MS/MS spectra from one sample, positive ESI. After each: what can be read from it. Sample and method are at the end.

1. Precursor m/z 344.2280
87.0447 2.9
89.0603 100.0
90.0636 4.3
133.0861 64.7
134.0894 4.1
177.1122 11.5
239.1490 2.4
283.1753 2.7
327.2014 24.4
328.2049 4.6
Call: Best structure, with high confidence: heptaethylene glycol, OCCOCCOCCOCCOCCOCCOCCO (C14H30O8, [M+NH4]+). Retention 2.2 min.
Peak assignments: 89.0603 C4H9O2+; 133.0861 C6H13O3+; 177.1122 C8H17O4+; 327.2014 C14H31O8+
Ranked candidates for C14H30O8 [M+NH4]+: heptaethylene glycol, OCCOCCOCCOCCOCCOCCOCCO: 0.96; something else: 0.04

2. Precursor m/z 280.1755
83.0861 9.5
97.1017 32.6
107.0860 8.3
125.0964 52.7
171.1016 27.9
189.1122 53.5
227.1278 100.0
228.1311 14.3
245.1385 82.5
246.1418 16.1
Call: Likely formula C12H22O6 ([M+NH4]+, ion C12H26NO6+). Retention 2.9 min.
Peak assignments: 83.0861 C6H11+; 97.1017 C7H13+; 107.0860 C8H11+; 125.0964 C8H13O+; 171.1016 C9H15O3+; 189.1122 C9H17O4+; 227.1278 C12H19O4+; 245.1385 C12H21O5+

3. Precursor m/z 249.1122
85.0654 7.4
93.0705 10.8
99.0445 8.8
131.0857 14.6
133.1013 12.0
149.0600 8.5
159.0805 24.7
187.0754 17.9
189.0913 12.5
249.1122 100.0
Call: Composition C14H17O4+; not identified further. Retention 2.8 min.
Peak assignments: 85.0654 C5H9O+; 93.0705 C7H9+; 99.0445 C5H7O2+; 131.0857 C10H11+; 133.1013 C10H13+; 149.0600 C9H9O2+; 159.0805 C11H11O+; 187.0754 C12H11O2+; 189.0913 C12H13O2+; 249.1122 precursor

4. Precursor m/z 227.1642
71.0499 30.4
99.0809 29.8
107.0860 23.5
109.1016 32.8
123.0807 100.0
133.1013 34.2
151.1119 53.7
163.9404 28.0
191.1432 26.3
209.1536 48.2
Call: Likely formula C13H22O3 ([M+H]+, ion C13H23O3+). Retention 2.7 min.
Peak assignments: 71.0499 C4H7O+; 99.0809 C6H11O+; 107.0860 C8H11+; 109.1016 C8H13+; 123.0807 C8H11O+; 133.1013 C10H13+; 151.1119 C10H15O+; 191.1432 C13H19O+; 209.1536 C13H21O2+

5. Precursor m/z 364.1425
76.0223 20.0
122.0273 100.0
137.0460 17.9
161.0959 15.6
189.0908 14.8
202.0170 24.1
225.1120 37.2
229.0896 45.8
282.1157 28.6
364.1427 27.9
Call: Likely formula C15H25NO7S ([M+H]+, ion C15H26NO7S+). Retention 2.7 min.
Peak assignments: 76.0223 C2H6NS+; 122.0273 C3H8NO2S+; 161.0959 C11H13O+; 189.0908 C12H13O2+; 202.0170 C7H8NO4S+; 225.1120 C12H17O4+; 229.0896 C11H17O3S+; 282.1157 C14H20NO3S+; 364.1427 precursor

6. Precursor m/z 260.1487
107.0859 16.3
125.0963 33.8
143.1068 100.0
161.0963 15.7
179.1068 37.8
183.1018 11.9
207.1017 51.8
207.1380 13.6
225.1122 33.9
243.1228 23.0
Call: Likely formula C12H18O5 ([M+NH4]+, ion C12H22NO5+). Retention 2.8 min.
Peak assignments: 107.0859 C8H11+; 125.0963 C8H13O+; 143.1068 C8H15O2+; 161.0963 C11H13O+; 179.1068 C11H15O2+; 183.1018 C10H15O3+; 207.1017 C12H15O3+; 225.1122 C12H17O4+; 243.1228 C12H19O5+

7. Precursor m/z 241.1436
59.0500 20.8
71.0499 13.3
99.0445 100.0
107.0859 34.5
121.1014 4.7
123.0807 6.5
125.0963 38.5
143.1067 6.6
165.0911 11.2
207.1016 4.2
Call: Likely formula C13H20O4 ([M+H]+, ion C13H21O4+). Retention 2.7 min.
Peak assignments: 59.0500 C3H7O+; 71.0499 C4H7O+; 99.0445 C5H7O2+; 107.0859 C8H11+; 121.1014 C9H13+; 123.0807 C8H11O+; 125.0963 C8H13O+; 143.1067 C8H15O2+; 165.0911 C10H13O2+; 207.1016 C12H15O3+
Ranked candidates for C13H20O4 [M+H]+: 6,6-dimethylundecane-2,5,7,10-tetrone, CC(=O)CCC(=O)C(C)(C)C(=O)CCC(C)=O (in silico): 0.13; tridecane-2,5,9,12-tetrone, CC(=O)CCC(=O)CCCC(=O)CCC(C)=O: 0.08; CC12CCC3(OO1)C(C)(C)CCC(=O)C3(C)O2: 0.03; something else: 0.76

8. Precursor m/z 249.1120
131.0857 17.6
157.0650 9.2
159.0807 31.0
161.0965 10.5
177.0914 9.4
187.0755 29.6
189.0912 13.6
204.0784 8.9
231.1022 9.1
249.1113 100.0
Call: Composition C14H17O4+; not identified further. Retention 2.4 min.
Peak assignments: 131.0857 C10H11+; 157.0650 C11H9O+; 159.0807 C11H11O+; 161.0965 C11H13O+; 177.0914 C11H13O2+; 187.0755 C12H11O2+; 189.0912 C12H13O2+; 204.0784 C12H12O3+•; 231.1022 C14H15O3+; 249.1113 precursor

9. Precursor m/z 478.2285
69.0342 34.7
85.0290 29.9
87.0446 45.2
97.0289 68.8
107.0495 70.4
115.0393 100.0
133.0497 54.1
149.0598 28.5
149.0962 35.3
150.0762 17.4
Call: [M+NH4]+ of C21H32O11; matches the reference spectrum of C1(O)C(OC(C)CCc2ccc(O)cc2)OC(COC2OCC(O)(CO)C2O)C(O)C1O. Stereochemistry is not determined. Retention 2.5 min.
Peak assignments: 69.0342 C4H5O+; 85.0290 C4H5O2+; 87.0446 C4H7O2+; 97.0289 C5H5O2+; 107.0495 C7H7O+; 115.0393 C5H7O3+; 133.0497 C5H9O4+; 149.0598 C9H9O2+; 149.0962 C10H13O+; 150.0762 C5H12NO4+

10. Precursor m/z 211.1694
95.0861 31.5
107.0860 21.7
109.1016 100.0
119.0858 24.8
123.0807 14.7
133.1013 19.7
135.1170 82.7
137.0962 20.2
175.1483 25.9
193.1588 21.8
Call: Composition C13H23O2+; not identified further. Retention 3.0 min.
Peak assignments: 95.0861 C7H11+; 107.0860 C8H11+; 109.1016 C8H13+; 123.0807 C8H11O+; 133.1013 C10H13+; 135.1170 C10H15+; 137.0962 C9H13O+; 175.1483 C13H19+; 193.1588 C13H21O+

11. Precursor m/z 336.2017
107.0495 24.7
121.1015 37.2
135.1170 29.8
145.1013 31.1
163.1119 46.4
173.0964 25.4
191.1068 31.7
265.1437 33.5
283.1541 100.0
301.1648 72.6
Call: Likely formula C15H26O7 ([M+NH4]+, ion C15H30NO7+). Retention 3.0 min.
Peak assignments: 107.0495 C7H7O+; 121.1015 C9H13+; 135.1170 C10H15+; 145.1013 C11H13+; 163.1119 C11H15O+; 173.0964 C12H13O+; 191.1068 C12H15O2+; 265.1437 C15H21O4+; 283.1541 C15H23O5+; 301.1648 C15H25O6+

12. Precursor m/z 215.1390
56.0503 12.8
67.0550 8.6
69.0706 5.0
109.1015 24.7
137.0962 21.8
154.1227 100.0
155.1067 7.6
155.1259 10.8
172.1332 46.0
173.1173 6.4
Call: Likely formula C10H18N2O3 ([M+H]+, ion C10H19N2O3+). Retention 2.5 min.
Peak assignments: 56.0503 C3H6N+; 67.0550 C5H7+; 69.0706 C5H9+; 109.1015 C8H13+; 137.0962 C9H13O+; 154.1227 C9H16NO+; 155.1067 C9H15O2+; 172.1332 C9H18NO2+; 173.1173 C9H17O3+
Ranked candidates for C10H18N2O3 [M+H]+: Dethiobiotin, CC1NC(=O)NC1CCCCCC(=O)O: 0.34; 2-[1-[(carbamoylamino)methyl]cyclohexyl]acetic acid, NC(=O)NCC1(CC(=O)O)CCCCC1: 0.04; something else: 0.62

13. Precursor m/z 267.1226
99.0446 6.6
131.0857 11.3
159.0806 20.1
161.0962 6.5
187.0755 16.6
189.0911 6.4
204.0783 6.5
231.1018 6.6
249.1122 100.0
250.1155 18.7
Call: Likely formula C14H18O5 ([M+H]+, ion C14H19O5+). Retention 2.8 min.
Peak assignments: 99.0446 C5H7O2+; 131.0857 C10H11+; 159.0806 C11H11O+; 161.0962 C11H13O+; 187.0755 C12H11O2+; 189.0911 C12H13O2+; 231.1018 C14H15O3+; 249.1122 C14H17O4+

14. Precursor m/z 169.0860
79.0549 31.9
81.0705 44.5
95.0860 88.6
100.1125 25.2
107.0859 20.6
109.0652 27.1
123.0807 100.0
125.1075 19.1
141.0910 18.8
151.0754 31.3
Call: Composition C9H13O3+; not identified further. Retention 2.4 min.
Peak assignments: 79.0549 C6H7+; 81.0705 C6H9+; 95.0860 C7H11+; 107.0859 C8H11+; 109.0652 C7H9O+; 123.0807 C8H11O+; 141.0910 C8H13O2+; 151.0754 C9H11O2+

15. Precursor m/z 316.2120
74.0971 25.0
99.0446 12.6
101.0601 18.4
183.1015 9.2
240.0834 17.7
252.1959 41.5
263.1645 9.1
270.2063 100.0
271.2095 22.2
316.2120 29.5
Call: Composition C16H30NO5+; not identified further. Retention 2.9 min.
Peak assignments: 74.0971 C4H12N+; 99.0446 C5H7O2+; 101.0601 C5H9O2+; 183.1015 C10H15O3+; 252.1959 C15H26NO2+; 263.1645 C16H23O3+; 270.2063 C15H28NO3+; 316.2120 precursor

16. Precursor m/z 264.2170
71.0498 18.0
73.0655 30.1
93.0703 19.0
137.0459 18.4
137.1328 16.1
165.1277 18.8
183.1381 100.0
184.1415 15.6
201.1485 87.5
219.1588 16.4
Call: Composition C13H30NO4+; not identified further. Retention 2.3 min.
Peak assignments: 71.0498 C4H7O+; 73.0655 C4H9O+; 93.0703 C7H9+; 137.1328 C10H17+; 165.1277 C11H17O+; 183.1381 C11H19O2+; 201.1485 C11H21O3+; 219.1588 C11H23O4+

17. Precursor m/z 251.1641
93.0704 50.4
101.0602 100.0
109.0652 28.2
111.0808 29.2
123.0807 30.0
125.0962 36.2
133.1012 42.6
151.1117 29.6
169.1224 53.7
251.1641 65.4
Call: Composition C15H23O3+; not identified further. Retention 2.9 min.
Peak assignments: 93.0704 C7H9+; 101.0602 C5H9O2+; 109.0652 C7H9O+; 111.0808 C7H11O+; 123.0807 C8H11O+; 125.0962 C8H13O+; 133.1012 C10H13+; 151.1117 C10H15O+; 169.1224 C10H17O2+; 251.1641 precursor

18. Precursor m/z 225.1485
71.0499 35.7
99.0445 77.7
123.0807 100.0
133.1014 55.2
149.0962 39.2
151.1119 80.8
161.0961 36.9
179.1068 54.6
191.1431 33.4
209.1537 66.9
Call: Composition C13H21O3+; not identified further. Retention 2.8 min.
Peak assignments: 71.0499 C4H7O+; 99.0445 C5H7O2+; 123.0807 C8H11O+; 133.1014 C10H13+; 149.0962 C10H13O+; 151.1119 C10H15O+; 161.0961 C11H13O+; 179.1068 C11H15O2+

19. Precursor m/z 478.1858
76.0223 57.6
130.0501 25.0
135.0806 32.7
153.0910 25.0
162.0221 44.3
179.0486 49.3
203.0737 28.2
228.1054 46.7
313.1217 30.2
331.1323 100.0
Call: Likely formula C19H31N3O9S ([M+H]+, ion C19H32N3O9S+). Retention 2.9 min.
Peak assignments: 76.0223 C2H6NS+; 130.0501 C5H8NO3+; 135.0806 C9H11O+; 153.0910 C9H13O2+; 162.0221 C5H8NO3S+; 179.0486 C5H11N2O3S+; 203.0737 C9H15O3S+; 228.1054 C11H18NO2S+; 313.1217 C14H21N2O4S+; 331.1323 C14H23N2O5S+
Ranked candidates for C19H31N3O9S [M+H]+: CCCCCC(=O)C(CC(=O)O)SCC(NC(=O)CCC(N)C(=O)O)C(=O)NCC(=O)O (in silico): 0.05; NC(CCC(=O)NC(CSC1CC(=O)OC1CCCCCO)C(=O)NCC(=O)O)C(=O)O (in silico): 0.04; CCCCCC(=O)CC(SCC(NC(=O)CCC(N)C(=O)O)C(=O)NCC(=O)O)C(=O)O (in silico): 0.03; something else: 0.88

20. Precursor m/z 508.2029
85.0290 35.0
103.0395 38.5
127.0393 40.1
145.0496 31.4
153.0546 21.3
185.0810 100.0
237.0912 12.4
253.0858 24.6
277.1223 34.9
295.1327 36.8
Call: Likely formula C21H30O13 ([M+NH4]+, ion C21H34NO13+). Retention 2.7 min.
Peak assignments: 85.0290 C4H5O2+; 103.0395 C4H7O3+; 127.0393 C6H7O3+; 145.0496 C6H9O4+; 153.0546 C8H9O3+; 185.0810 C9H13O4+; 237.0912 C16H13O2+; 253.0858 C16H13O3+; 277.1223 C19H17O2+
Ranked candidates for C21H30O13 [M+NH4]+: COc1cc(OC2OC(COC(=O)CC(C)(O)CC(=O)O)C(O)C(O)C2O)cc(OC)c1OC (in silico): 0.22; something else: 0.78

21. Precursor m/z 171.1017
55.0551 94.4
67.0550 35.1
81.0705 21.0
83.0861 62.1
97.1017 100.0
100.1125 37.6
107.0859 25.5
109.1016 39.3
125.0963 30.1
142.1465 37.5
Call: Composition C9H15O3+; not identified further. Retention 3.0 min.
Peak assignments: 55.0551 C4H7+; 67.0550 C5H7+; 81.0705 C6H9+; 83.0861 C6H11+; 97.1017 C7H13+; 107.0859 C8H11+; 109.1016 C8H13+; 125.0963 C8H13O+

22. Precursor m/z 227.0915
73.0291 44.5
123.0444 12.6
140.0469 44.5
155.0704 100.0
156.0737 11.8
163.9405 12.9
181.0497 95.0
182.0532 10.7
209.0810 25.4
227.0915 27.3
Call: Likely formula C11H14O5 ([M+H]+, ion C11H15O5+). Likely class: Organooxygen compounds. Retention 2.4 min.
Peak assignments: 73.0291 C3H5O2+; 123.0444 C7H7O2+; 140.0469 C7H8O3+•; 155.0704 C8H11O3+; 181.0497 C9H9O4+; 209.0810 C11H13O4+; 227.0915 precursor
Ranked candidates for C11H14O5 [M+H]+: COc1cc(C(=O)CCO)cc(OC)c1O: 0.44; COc1cc(C(=O)CCO)cc(CO)c1O: 0.03; something else: 0.53

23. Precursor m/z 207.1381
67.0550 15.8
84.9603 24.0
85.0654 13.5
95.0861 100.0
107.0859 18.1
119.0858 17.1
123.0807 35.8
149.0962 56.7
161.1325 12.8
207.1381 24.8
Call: Composition C13H19O2+; not identified further. Retention 2.3 min.
Peak assignments: 67.0550 C5H7+; 85.0654 C5H9O+; 95.0861 C7H11+; 107.0859 C8H11+; 119.0858 C9H11+; 123.0807 C8H11O+; 149.0962 C10H13O+; 161.1325 C12H17+; 207.1381 precursor

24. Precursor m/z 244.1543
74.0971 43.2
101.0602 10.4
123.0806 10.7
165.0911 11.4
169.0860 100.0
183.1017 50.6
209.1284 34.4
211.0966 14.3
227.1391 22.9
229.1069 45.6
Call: Composition C12H22NO4+; not identified further. Retention 2.6 min.
Peak assignments: 101.0602 C5H9O2+; 123.0806 C8H11O+; 165.0911 C10H13O2+; 169.0860 C9H13O3+; 183.1017 C10H15O3+

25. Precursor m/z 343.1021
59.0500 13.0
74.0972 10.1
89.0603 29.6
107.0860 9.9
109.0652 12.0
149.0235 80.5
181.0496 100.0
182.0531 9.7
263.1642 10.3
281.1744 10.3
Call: Composition C15H19O9+; not identified further. Retention 2.9 min.
Peak assignments: 59.0500 C3H7O+; 89.0603 C4H9O2+; 107.0860 C8H11+; 109.0652 C7H9O+; 149.0235 C8H5O3+; 181.0496 C9H9O4+
Ranked candidates: COc1cc(C(=O)OCC2OC(O)C(O)C(O)C2O)cc(OC)c1O as [M+H-H2O]+: 0.30; Benzoic acid + 1O, 2MeO, O-Hex, COc1cc(C(=O)OC2OC(CO)C(O)C(O)C2O)cc(OC)c1O as [M+H-H2O]+: 0.04; COc1cc2cc(OC)c1OC1OC(COC2=O)C(O)C(O)C1O as [M+H]+: 0.04; something else: 0.62

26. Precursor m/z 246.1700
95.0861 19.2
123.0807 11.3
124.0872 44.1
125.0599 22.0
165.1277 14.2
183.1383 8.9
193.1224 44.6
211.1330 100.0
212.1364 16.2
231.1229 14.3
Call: Likely formula C12H20O4 ([M+NH4]+, ion C12H24NO4+). Retention 2.8 min.
Peak assignments: 95.0861 C7H11+; 123.0807 C8H11O+; 125.0599 C7H9O2+; 165.1277 C11H17O+; 183.1383 C11H19O2+; 193.1224 C12H17O2+; 211.1330 C12H19O3+

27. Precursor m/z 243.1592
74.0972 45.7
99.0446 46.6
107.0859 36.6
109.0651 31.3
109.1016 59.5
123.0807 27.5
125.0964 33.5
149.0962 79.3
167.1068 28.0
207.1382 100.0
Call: Likely formula C13H22O4 ([M+H]+, ion C13H23O4+). Retention 2.5 min.
Peak assignments: 99.0446 C5H7O2+; 107.0859 C8H11+; 109.0651 C7H9O+; 109.1016 C8H13+; 123.0807 C8H11O+; 125.0964 C8H13O+; 149.0962 C10H13O+; 167.1068 C10H15O2+; 207.1382 C13H19O2+

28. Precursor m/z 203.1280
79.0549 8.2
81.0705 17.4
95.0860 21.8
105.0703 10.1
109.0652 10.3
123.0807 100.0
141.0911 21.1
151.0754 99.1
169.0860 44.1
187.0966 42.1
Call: Composition C10H19O4+; not identified further. Retention 2.2 min.
Peak assignments: 79.0549 C6H7+; 81.0705 C6H9+; 95.0860 C7H11+; 105.0703 C8H9+; 109.0652 C7H9O+; 123.0807 C8H11O+; 141.0911 C8H13O2+; 151.0754 C9H11O2+; 169.0860 C9H13O3+; 187.0966 C9H15O4+

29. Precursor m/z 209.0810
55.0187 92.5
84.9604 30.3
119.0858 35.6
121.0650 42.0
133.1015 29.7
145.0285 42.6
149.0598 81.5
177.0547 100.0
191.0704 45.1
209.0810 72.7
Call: [M+H]+ of C11H12O4: Sinapaldehyde, COc1cc(C=CC=O)cc(OC)c1O, or an isomer much like it. Retention 3.0 min.
Peak assignments: 55.0187 C3H3O+; 119.0858 C9H11+; 121.0650 C8H9O+; 145.0285 C9H5O2+; 149.0598 C9H9O2+; 177.0547 C10H9O3+; 191.0704 C11H11O3+; 209.0810 precursor
Ranked candidates for C11H12O4 [M+H]+: Sinapaldehyde, COc1cc(C=CC=O)cc(OC)c1O: 0.38; something else: 0.62

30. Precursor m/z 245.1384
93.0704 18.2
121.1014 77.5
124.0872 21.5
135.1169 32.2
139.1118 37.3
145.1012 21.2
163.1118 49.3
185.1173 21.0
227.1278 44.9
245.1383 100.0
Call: Composition C12H21O5+; not identified further. Retention 3.1 min.
Peak assignments: 93.0704 C7H9+; 121.1014 C9H13+; 135.1169 C10H15+; 139.1118 C9H15O+; 145.1012 C11H13+; 163.1118 C11H15O+; 185.1173 C10H17O3+; 227.1278 C12H19O4+; 245.1383 precursor

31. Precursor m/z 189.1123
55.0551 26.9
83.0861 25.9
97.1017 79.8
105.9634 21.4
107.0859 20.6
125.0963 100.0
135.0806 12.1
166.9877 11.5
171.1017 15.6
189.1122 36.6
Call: Likely formula C9H16O4 ([M+H]+, ion C9H17O4+). Retention 3.1 min.
Peak assignments: 55.0551 C4H7+; 83.0861 C6H11+; 97.1017 C7H13+; 107.0859 C8H11+; 125.0963 C8H13O+; 135.0806 C9H11O+; 171.1017 C9H15O3+; 189.1122 precursor
Ranked candidates for C9H16O4 [M+H]+: Azelaic acid, O=C(O)CCCCCCCC(=O)O: 0.49; 3-ethylheptanedioic acid, CCC(CCCC(=O)O)CC(=O)O: 0.03; 3,4-dimethylheptanedioic acid, CC(CCC(=O)O)C(C)CC(=O)O: 0.03; something else: 0.45

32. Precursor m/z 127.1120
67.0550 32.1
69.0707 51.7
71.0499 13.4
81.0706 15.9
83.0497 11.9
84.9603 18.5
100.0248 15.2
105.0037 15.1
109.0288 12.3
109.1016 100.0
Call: Composition C8H15O+; not identified further. Retention 2.8 min.
Peak assignments: 67.0550 C5H7+; 69.0707 C5H9+; 71.0499 C4H7O+; 81.0706 C6H9+; 83.0497 C5H7O+; 109.1016 C8H13+
Ranked candidates for C8H14O [M+H]+: sulcatone, CC(=O)CCC=C(C)C: 0.32; 5-Octen-2-one, CCC=CCCC(C)=O: 0.05; 5-Methyl-5-hepten-2-one, CC=C(C)CCC(C)=O: 0.05; something else: 0.58

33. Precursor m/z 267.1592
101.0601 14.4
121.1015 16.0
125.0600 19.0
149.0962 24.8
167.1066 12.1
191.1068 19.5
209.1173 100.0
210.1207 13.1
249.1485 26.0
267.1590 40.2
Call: Composition C15H23O4+; not identified further. Retention 3.0 min.
Peak assignments: 101.0601 C5H9O2+; 121.1015 C9H13+; 125.0600 C7H9O2+; 149.0962 C10H13O+; 167.1066 C10H15O2+; 191.1068 C12H15O2+; 209.1173 C12H17O3+; 249.1485 C15H21O3+; 267.1590 precursor

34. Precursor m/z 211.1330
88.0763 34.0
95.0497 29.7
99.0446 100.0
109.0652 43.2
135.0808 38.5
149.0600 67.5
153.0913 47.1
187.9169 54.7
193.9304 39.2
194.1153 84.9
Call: Likely formula C12H18O3 ([M+H]+, ion C12H19O3+). Retention 2.3 min.
Peak assignments: 95.0497 C6H7O+; 99.0446 C5H7O2+; 109.0652 C7H9O+; 135.0808 C9H11O+; 149.0600 C9H9O2+; 153.0913 C9H13O2+

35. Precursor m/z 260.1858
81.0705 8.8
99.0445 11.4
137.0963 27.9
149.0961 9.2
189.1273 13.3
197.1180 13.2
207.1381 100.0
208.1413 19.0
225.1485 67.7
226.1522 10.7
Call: Likely formula C13H22O4 ([M+NH4]+, ion C13H26NO4+). Retention 3.0 min.
Peak assignments: 81.0705 C6H9+; 99.0445 C5H7O2+; 137.0963 C9H13O+; 149.0961 C10H13O+; 189.1273 C13H17O+; 197.1180 C11H17O3+; 207.1381 C13H19O2+; 225.1485 C13H21O3+

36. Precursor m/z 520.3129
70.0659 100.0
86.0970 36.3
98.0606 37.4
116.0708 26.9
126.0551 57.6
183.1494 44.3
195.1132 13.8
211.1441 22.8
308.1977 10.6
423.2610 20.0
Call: Likely formula C26H41N5O6 ([M+H]+, ion C26H42N5O6+). Retention 2.6 min.
Peak assignments: 70.0659 C4H8N+; 86.0970 C5H12N+; 98.0606 C5H8NO+; 116.0708 C5H10NO2+; 126.0551 C6H8NO2+; 183.1494 C10H19N2O+; 195.1132 C10H15N2O2+; 211.1441 C11H19N2O2+; 308.1977 C16H26N3O3+; 423.2610 C21H35N4O5+
Ranked candidates for C26H41N5O6 [M+H]+: CC(C)CC(NC(=O)C1CCCN1C(=O)C1CCCN1C(=O)C1CCCN1)C(=O)N1CCCC1C(=O)O (in silico): 0.11; something else: 0.89

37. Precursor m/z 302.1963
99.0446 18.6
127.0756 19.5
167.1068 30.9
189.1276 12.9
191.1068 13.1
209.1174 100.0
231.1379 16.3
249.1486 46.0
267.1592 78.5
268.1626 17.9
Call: Likely formula C15H24O5 ([M+NH4]+, ion C15H28NO5+). Retention 3.0 min.
Peak assignments: 99.0446 C5H7O2+; 127.0756 C7H11O2+; 167.1068 C10H15O2+; 189.1276 C13H17O+; 191.1068 C12H15O2+; 209.1174 C12H17O3+; 231.1379 C15H19O2+; 249.1486 C15H21O3+; 267.1592 C15H23O4+

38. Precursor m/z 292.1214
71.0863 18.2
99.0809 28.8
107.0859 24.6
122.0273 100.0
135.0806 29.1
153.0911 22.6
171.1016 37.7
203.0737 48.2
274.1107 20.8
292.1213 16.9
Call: Likely formula C12H21NO5S ([M+H]+, ion C12H22NO5S+). Likely class: Carboxylic acids and derivatives. Retention 2.8 min.
Peak assignments: 71.0863 C5H11+; 99.0809 C6H11O+; 107.0859 C8H11+; 122.0273 C3H8NO2S+; 135.0806 C9H11O+; 153.0911 C9H13O2+; 171.1016 C9H15O3+; 203.0737 C9H15O3S+; 274.1107 C12H20NO4S+; 292.1213 precursor

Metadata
Organism or sample type: Homo sapiens
Instrument: Q Exactive
Study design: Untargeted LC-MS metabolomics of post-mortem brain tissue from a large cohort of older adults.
Material: brain tissue
Dataset: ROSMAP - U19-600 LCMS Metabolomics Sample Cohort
Keywords: brain
